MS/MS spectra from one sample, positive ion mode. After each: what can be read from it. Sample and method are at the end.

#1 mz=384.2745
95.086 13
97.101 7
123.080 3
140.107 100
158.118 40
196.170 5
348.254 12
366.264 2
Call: Likely formula C21H37NO5 ([M+H]+, ion C21H38NO5+). (p = 0.98). Observed at 9.1 min.
Assigned peaks: 348.254 C21H34NO3+; 196.170 C12H22NO+; 158.118 C8H16NO2+; 140.107 C8H14NO+; 97.101 C7H13+; 95.086 C7H11+
Possible structures for C21H37NO5 [M+H]+ (probability): O=C(O)CCCCCCCCCCCC(=O)NCC1CCC(C(=O)O)CC1 (in silico), p=12%; not listed, p=88%

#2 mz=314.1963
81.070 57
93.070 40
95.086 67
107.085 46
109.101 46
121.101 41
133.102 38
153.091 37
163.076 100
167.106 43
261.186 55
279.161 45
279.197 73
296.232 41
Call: Likely formula C16H24O5 ([M+NH4]+, ion C16H28NO5+). (p = 0.90). Observed at 9.1 min.
Assigned peaks: 167.106 C10H15O2+; 163.076 C10H11O2+; 153.091 C9H13O2+; 133.102 C10H13+; 121.101 C9H13+; 109.101 C8H13+; 107.085 C8H11+; 95.086 C7H11+; 93.070 C7H9+; 81.070 C6H9+

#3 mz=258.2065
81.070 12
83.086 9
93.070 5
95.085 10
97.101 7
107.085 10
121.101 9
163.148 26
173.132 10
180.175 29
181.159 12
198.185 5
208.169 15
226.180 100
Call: The ion is C14H28NO3+. Likely class: Fatty Acyls. (p = 1.00). Observed at 9.2 min.
Assigned peaks: 226.180 C13H24NO2+; 208.169 C13H22NO+; 198.185 C12H24NO+; 181.159 C12H21O+; 180.175 C12H22N+; 173.132 C13H17+; 163.148 C12H19+; 121.101 C9H13+; 107.085 C8H11+; 97.101 C7H13+; 95.085 C7H11+; 93.070 C7H9+; 83.086 C6H11+; 81.070 C6H9+

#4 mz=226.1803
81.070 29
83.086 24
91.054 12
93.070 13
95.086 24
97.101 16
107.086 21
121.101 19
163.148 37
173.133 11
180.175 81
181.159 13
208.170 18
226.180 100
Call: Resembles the [M+H-H2O]+ spectrum of Brassylic acid (O=C(O)CCCCCCCCCCCC(=O)O, m/z 227.1642); the precursor differs by +HN -O. That gives C13H24NO2+. Probably O replaced by NH (such as acid to amide); the site is not known. The link is tentative. May be an in-source fragment of scan 3. Observed at 9.2 min.
Assigned peaks: 226.180 precursor; 208.170 C13H22NO+; 181.159 C12H21O+; 180.175 C12H22N+; 173.133 C13H17+; 163.148 C12H19+; 121.101 C9H13+; 107.086 C8H11+; 97.101 C7H13+; 95.086 C7H11+; 93.070 C7H9+; 91.054 C7H7+; 83.086 C6H11+; 81.070 C6H9+

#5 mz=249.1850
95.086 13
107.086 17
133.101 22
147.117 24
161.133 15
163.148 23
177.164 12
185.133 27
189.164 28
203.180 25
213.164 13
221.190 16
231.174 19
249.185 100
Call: The ion is C16H25O2+. (p = 1.00). Observed at 9.2 min.
Assigned peaks: 249.185 precursor; 231.174 C16H23O+; 221.190 C15H25O+; 213.164 C16H21+; 203.180 C15H23+; 189.164 C14H21+; 185.133 C14H17+; 177.164 C13H21+; 163.148 C12H19+; 161.133 C12H17+; 147.117 C11H15+; 133.101 C10H13+; 107.086 C8H11+; 95.086 C7H11+

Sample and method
Source given for the study: environmental samples
Mass spectrometer: Q Exactive
Study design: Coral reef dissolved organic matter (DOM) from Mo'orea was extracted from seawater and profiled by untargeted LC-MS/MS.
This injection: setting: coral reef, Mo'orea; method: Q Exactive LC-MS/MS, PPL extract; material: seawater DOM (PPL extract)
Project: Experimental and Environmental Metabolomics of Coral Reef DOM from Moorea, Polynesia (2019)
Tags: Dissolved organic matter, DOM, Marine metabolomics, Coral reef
